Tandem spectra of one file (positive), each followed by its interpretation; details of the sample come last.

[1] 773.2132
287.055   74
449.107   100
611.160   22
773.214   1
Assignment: Composition C33H41O21+; not identified further. Likely class: Flavonoids. Estimated probability 1.00. Retention time: 2.0 min.
Fragment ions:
773.214 precursor
611.160 C27H31O16+ (C6H10O5 lost)
449.107 C21H21O11+
287.055 C15H11O6+

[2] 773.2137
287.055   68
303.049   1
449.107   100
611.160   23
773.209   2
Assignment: Composition C33H41O21+; not identified further. Likely class: Flavonoids. Estimated probability 1.00. Retention time: 2.0 min.
Fragment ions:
773.209 precursor
611.160 C27H31O16+ (C6H10O5 lost)
449.107 C21H21O11+
287.055 C15H11O6+

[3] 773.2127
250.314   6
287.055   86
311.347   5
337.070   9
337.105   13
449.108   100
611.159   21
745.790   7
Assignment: Composition C33H41O21+; not identified further. Likely class: Flavonoids. Estimated probability 1.00. Retention time: 2.0 min.
Fragment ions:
611.159 C27H31O16+ (C6H10O5 lost)
449.108 C21H21O11+
337.070 C19H13O6+
287.055 C15H11O6+

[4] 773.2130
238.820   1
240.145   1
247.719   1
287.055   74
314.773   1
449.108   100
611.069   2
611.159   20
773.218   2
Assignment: Composition C33H41O21+; not identified further. Likely class: Flavonoids. Estimated probability 1.00. Retention time: 2.3 min.
Fragment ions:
773.218 precursor
611.159 C27H31O16+ (C6H10O5 lost)
449.108 C21H21O11+
287.055 C15H11O6+

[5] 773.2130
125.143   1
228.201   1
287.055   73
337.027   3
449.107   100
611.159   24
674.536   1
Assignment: Composition C33H41O21+; not identified further. Likely class: Flavonoids. Estimated probability 1.00. Retention time: 2.3 min.
Fragment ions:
611.159 C27H31O16+ (C6H10O5 lost)
449.107 C21H21O11+
287.055 C15H11O6+

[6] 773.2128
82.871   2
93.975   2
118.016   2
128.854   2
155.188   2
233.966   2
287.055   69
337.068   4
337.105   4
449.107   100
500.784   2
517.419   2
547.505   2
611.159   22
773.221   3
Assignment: Composition C33H41O21+; not identified further. Likely class: Flavonoids. Estimated probability 1.00. Retention time: 2.3 min.
Fragment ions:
773.221 precursor
611.159 C27H31O16+ (C6H10O5 lost)
449.107 C21H21O11+
287.055 C15H11O6+

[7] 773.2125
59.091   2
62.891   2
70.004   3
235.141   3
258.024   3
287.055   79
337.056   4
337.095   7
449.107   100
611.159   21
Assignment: Composition C33H41O21+; not identified further. Likely class: Flavonoids. Estimated probability 1.00. Retention time: 2.3 min.
Fragment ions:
611.159 C27H31O16+ (C6H10O5 lost)
449.107 C21H21O11+
337.056 C15H13O9+
287.055 C15H11O6+

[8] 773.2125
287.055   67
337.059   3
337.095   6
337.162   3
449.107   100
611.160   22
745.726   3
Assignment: Composition C33H41O21+; not identified further. Likely class: Flavonoids. Estimated probability 1.00. Retention time: 2.3 min.
Fragment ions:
611.160 C27H31O16+ (C6H10O5 lost)
449.107 C21H21O11+
287.055 C15H11O6+

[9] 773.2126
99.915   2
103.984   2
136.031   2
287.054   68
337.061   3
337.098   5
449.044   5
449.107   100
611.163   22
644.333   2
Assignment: Composition C33H41O21+; not identified further. Likely class: Flavonoids. Estimated probability 1.00. Retention time: 2.3 min.
Fragment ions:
611.163 C27H31O16+ (C6H10O5 lost)
449.107 C21H21O11+
449.044 C12H17O18+
337.098 C9H21O13+
287.054 C15H11O6+

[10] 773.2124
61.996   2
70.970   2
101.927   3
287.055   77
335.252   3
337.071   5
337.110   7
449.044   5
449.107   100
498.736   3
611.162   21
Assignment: Composition C33H41O21+; not identified further. Likely class: Flavonoids. Estimated probability 1.00. Retention time: 2.4 min.
Fragment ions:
611.162 C27H31O16+ (C6H10O5 lost)
449.107 C21H21O11+
449.044 C12H17O18+
337.071 C19H13O6+
287.055 C15H11O6+

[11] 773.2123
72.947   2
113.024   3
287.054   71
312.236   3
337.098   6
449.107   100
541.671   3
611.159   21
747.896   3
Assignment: Composition C33H41O21+; not identified further. Likely class: Flavonoids. Estimated probability 1.00. Retention time: 2.4 min.
Fragment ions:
611.159 C27H31O16+ (C6H10O5 lost)
449.107 C21H21O11+
337.098 C9H21O13+
287.054 C15H11O6+

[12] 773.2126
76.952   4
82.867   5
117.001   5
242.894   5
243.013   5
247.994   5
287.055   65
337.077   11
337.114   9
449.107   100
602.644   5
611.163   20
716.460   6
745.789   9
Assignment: Composition C33H41O21+; not identified further. Likely class: Flavonoids. Estimated probability 1.00. Retention time: 2.4 min.
Fragment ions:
611.163 C27H31O16+ (C6H10O5 lost)
449.107 C21H21O11+
337.114 C13H21O10+
337.077 C12H17O11+
287.055 C15H11O6+

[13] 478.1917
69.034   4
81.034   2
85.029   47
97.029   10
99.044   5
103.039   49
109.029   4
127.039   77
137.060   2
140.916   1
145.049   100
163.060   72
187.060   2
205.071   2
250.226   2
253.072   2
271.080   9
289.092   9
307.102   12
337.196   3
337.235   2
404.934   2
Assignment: Ion C20H32NO12+, likely [M+NH4]+ of C20H28O12; structure open. Estimated probability 1.00. Retention time: 3.6 min.
Fragment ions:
307.102 C12H19O9+ (C8H13NO3 lost)
289.092 C12H17O8+ (C8H15NO4 lost)
163.060 C6H11O5+
145.049 C6H9O4+
127.039 C6H7O3+
103.039 C4H7O3+
99.044 C5H7O2+
97.029 C5H5O2+
85.029 C4H5O2+

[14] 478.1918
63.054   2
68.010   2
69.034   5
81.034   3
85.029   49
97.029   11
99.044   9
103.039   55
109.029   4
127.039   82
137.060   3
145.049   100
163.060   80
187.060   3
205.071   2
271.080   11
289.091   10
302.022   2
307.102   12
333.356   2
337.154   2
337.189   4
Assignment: Ion C20H32NO12+, likely [M+NH4]+ of C20H28O12; structure open. Estimated probability 1.00. Retention time: 3.6 min.
Fragment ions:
307.102 C12H19O9+ (C8H13NO3 lost)
289.091 C12H17O8+ (C8H15NO4 lost)
271.080 C12H15O7+
163.060 C6H11O5+
145.049 C6H9O4+
127.039 C6H7O3+
109.029 C6H5O2+
103.039 C4H7O3+
99.044 C5H7O2+
97.029 C5H5O2+
85.029 C4H5O2+
69.034 C4H5O+

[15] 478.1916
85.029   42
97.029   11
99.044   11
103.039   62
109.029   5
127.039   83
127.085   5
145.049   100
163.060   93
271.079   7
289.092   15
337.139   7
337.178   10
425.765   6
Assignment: Ion C20H32NO12+, likely [M+NH4]+ of C20H28O12; structure open. Estimated probability 0.98. Retention time: 3.6 min.
Fragment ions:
289.092 C12H17O8+ (C8H15NO4 lost)
163.060 C6H11O5+
145.049 C6H9O4+
127.039 C6H7O3+
109.029 C6H5O2+
103.039 C4H7O3+
99.044 C5H7O2+
97.029 C5H5O2+
85.029 C4H5O2+

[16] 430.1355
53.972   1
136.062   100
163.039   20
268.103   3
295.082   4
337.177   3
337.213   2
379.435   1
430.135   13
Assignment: Ion C19H20N5O7+, likely [M+H]+ of C19H19N5O7; structure open. Likely class: Purine nucleosides. Estimated probability 1.00. Retention time: 3.7 min.
Chance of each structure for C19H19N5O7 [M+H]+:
Nc1ncnc2c1ncn2C1OC(COC(=O)C=Cc2ccc(O)c(O)c2)C(O)C1O (in silico) 0.23
none of these 0.77
Fragment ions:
430.135 precursor
295.082 C14H15O7+ (C5H5N5 lost)
163.039 C9H7O3+

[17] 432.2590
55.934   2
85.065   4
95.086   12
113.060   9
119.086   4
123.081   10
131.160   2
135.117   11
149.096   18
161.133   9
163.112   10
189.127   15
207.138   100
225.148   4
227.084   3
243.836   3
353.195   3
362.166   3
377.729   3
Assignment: Ion C21H38NO8+, likely [M+NH4]+ of C21H34O8; structure open. Estimated probability 0.94. Retention time: 4.0 min.
Fragment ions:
207.138 C13H19O2+
189.127 C13H17O+
163.112 C11H15O+
161.133 C12H17+
149.096 C10H13O+
135.117 C10H15+
123.081 C8H11O+
119.086 C9H11+
113.060 C6H9O2+
95.086 C7H11+
85.065 C5H9O+

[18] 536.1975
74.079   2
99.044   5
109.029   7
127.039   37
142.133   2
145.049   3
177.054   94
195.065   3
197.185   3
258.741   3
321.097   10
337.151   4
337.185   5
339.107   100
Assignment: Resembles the [M+NH4]+ spectrum of Fructofuranosyl 6-O-(4-hydroxybenzoyl)-alpha-D-glucopyranoside (O=C(OCC1OC(OC2(CO)OC(CO)C(O)C2O)C(O)C(O)C1O)c1ccc(O)cc1, m/z 480.1712); the precursor differs by +C3H4O. So [M+NH4]+ of C22H30O14. The formula is firmer than the structure. Retention time: 4.0 min.
Fragment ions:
339.107 C16H19O8+ (C6H15NO6 lost)
195.065 C10H11O4+
177.054 C10H9O3+
145.049 C6H9O4+
127.039 C6H7O3+
109.029 C6H5O2+
99.044 C5H7O2+

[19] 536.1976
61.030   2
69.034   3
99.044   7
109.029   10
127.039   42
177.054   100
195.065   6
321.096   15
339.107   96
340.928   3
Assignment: Level 3: related to the [M+NH4]+ ion of Fructofuranosyl 6-O-(4-hydroxybenzoyl)-alpha-D-glucopyranoside, O=C(OCC1OC(OC2(CO)OC(CO)C(O)C2O)C(O)C(O)C1O)c1ccc(O)cc1, with +C3H4O (+56.0262 Da). Formula C22H30O14, [M+NH4]+. The scaffold is a hypothesis. Retention time: 4.0 min.
Fragment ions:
339.107 C16H19O8+ (C6H15NO6 lost)
195.065 C10H11O4+
177.054 C10H9O3+
127.039 C6H7O3+
109.029 C6H5O2+
99.044 C5H7O2+
69.034 C4H5O+

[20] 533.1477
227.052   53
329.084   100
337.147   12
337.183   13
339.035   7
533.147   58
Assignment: Composition C20H30NaO15+; not identified further. Likely class: Carboxylic acids and derivatives. Estimated probability 0.91. Retention time: 4.0 min.
Chance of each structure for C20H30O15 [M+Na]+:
CC(=O)OCC1OC(OC2(COC(C)=O)OC(CO)C(O)C2O)C(OC(C)=O)C(O)C1OC(C)=O 0.27
CC(=O)OCC1OC(OC2(COC(C)=O)OC(CO)C(O)C2O)C(OC(C)=O)C(OC(C)=O)C1O 0.09
CC(=O)OCC1OC(OC2(COC(C)=O)OC(CO)C(O)C2O)C(O)C(OC(C)=O)C1OC(C)=O (in silico) 0.03
none of these 0.61
Fragment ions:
533.147 precursor
337.147 C12H26NaO9+ (C8H4O6 lost)
329.084 C12H18NaO9+
227.052 C8H12NaO6+

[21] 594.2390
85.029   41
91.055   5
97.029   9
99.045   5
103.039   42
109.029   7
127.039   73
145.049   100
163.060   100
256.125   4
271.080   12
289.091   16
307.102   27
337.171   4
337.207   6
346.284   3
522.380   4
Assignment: Ion C25H40NO15+, likely [M+NH4]+ of C25H36O15; structure open. Likely class: Saccharolipids. Estimated probability 0.99. Retention time: 4.1 min.
Fragment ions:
307.102 C12H19O9+
289.091 C12H17O8+
163.060 C6H11O5+
145.049 C6H9O4+
127.039 C6H7O3+
109.029 C6H5O2+
103.039 C4H7O3+
99.045 C5H7O2+
97.029 C5H5O2+
91.055 C7H7+
85.029 C4H5O2+

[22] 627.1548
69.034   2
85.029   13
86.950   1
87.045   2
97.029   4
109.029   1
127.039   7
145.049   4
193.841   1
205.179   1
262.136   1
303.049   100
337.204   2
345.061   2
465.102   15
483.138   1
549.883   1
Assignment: Quercetin 3-O-sophoroside, O=c1c(OC2OC(CO)C(O)C(O)C2OC2OC(CO)C(O)C(O)C2O)c(-c2ccc(O)c(O)c2)oc2cc(O)cc(O)c12 or a close isomer (C27H30O17, [M+H]+). Likely class: Flavonoids. Estimated probability 0.93. Retention time: 4.1 min.
Chance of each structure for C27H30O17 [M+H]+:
q-Gal-glu, O=c1c(OC2OC(CO)C(O)C(O)C2O)c(-c2ccc(O)c(O)c2)oc2cc(OC3OC(CO)C(O)C(O)C3O)cc(O)c12 0.24
Quercetin 3-gentiobioside, O=c1c(OC2OC(COC3OC(CO)C(O)C(O)C3O)C(O)C(O)C2O)c(-c2ccc(O)c(O)c2)oc2cc(O)cc(O)c12 0.07
Quercetin 3-O-sophoroside, O=c1c(OC2OC(CO)C(O)C(O)C2OC2OC(CO)C(O)C(O)C2O)c(-c2ccc(O)c(O)c2)oc2cc(O)cc(O)c12 0.07
Quercetin-3,4'-O-di-beta-glucoside, O=c1c(OC2OC(CO)C(O)C(O)C2O)c(-c2ccc(OC3OC(CO)C(O)C(O)C3O)c(O)c2)oc2cc(O)cc(O)c12 0.04
Quercetin 3-beta-laminaribioside, O=c1c(OC2OC(CO)C(O)C(OC3OC(CO)C(O)C(O)C3O)C2O)c(-c2ccc(O)c(O)c2)oc2cc(O)cc(O)c12 0.04
none of these 0.54
Fragment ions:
465.102 C21H21O12+ (C6H10O5 lost)
303.049 C15H11O7+
145.049 C6H9O4+
127.039 C6H7O3+
85.029 C4H5O2+

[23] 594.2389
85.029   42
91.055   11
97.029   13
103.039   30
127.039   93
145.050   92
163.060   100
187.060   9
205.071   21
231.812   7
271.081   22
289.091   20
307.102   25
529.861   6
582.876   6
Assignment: Ion C25H40NO15+, likely [M+NH4]+ of C25H36O15; structure open. Likely class: Saccharolipids. Estimated probability 0.99. Retention time: 4.1 min.
Fragment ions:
307.102 C12H19O9+
289.091 C12H17O8+
271.081 C12H15O7+
205.071 C8H13O6+
187.060 C8H11O5+
163.060 C6H11O5+
145.050 C6H9O4+
127.039 C6H7O3+
103.039 C4H7O3+
97.029 C5H5O2+
91.055 C7H7+
85.029 C4H5O2+

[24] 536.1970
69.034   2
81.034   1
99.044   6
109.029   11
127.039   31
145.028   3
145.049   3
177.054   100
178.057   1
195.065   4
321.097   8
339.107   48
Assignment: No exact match. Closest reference: Fructofuranosyl 6-O-(4-hydroxybenzoyl)-alpha-D-glucopyranoside, O=C(OCC1OC(OC2(CO)OC(CO)C(O)C2O)C(O)C(O)C1O)c1ccc(O)cc1 ([M+NH4]+ 480.1712), shifted by +56.0262 (+C3H4O). Formula C22H30O14, [M+NH4]+. The formula is firmer than the structure. Retention time: 4.1 min.
Fragment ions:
339.107 C16H19O8+ (C6H15NO6 lost)
195.065 C10H11O4+
177.054 C10H9O3+
145.049 C6H9O4+
127.039 C6H7O3+
109.029 C6H5O2+
99.044 C5H7O2+
81.034 C5H5O+
69.034 C4H5O+

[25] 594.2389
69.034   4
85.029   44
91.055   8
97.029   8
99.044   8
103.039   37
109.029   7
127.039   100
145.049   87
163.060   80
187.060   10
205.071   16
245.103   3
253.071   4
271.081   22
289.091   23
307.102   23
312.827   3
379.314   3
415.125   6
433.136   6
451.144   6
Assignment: Ion C25H40NO15+, likely [M+NH4]+ of C25H36O15; structure open. Likely class: Saccharolipids. Estimated probability 0.99. Retention time: 4.1 min.
Fragment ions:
451.144 C18H27O13+ (C7H13NO2 lost)
433.136 C18H25O12+ (C7H15NO3 lost)
415.125 C18H23O11+ (C7H17NO4 lost)
307.102 C12H19O9+
289.091 C12H17O8+
271.081 C12H15O7+
205.071 C8H13O6+
187.060 C8H11O5+
163.060 C6H11O5+
145.049 C6H9O4+
127.039 C6H7O3+
109.029 C6H5O2+
103.039 C4H7O3+
99.044 C5H7O2+
97.029 C5H5O2+
91.055 C7H7+
85.029 C4H5O2+
69.034 C4H5O+

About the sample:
Organism or sample type: Canistrum seidelianum
Mass spectrometer: Orbitrap Fusion
Setting: botanical garden, adult live plants
Material: flower
Project: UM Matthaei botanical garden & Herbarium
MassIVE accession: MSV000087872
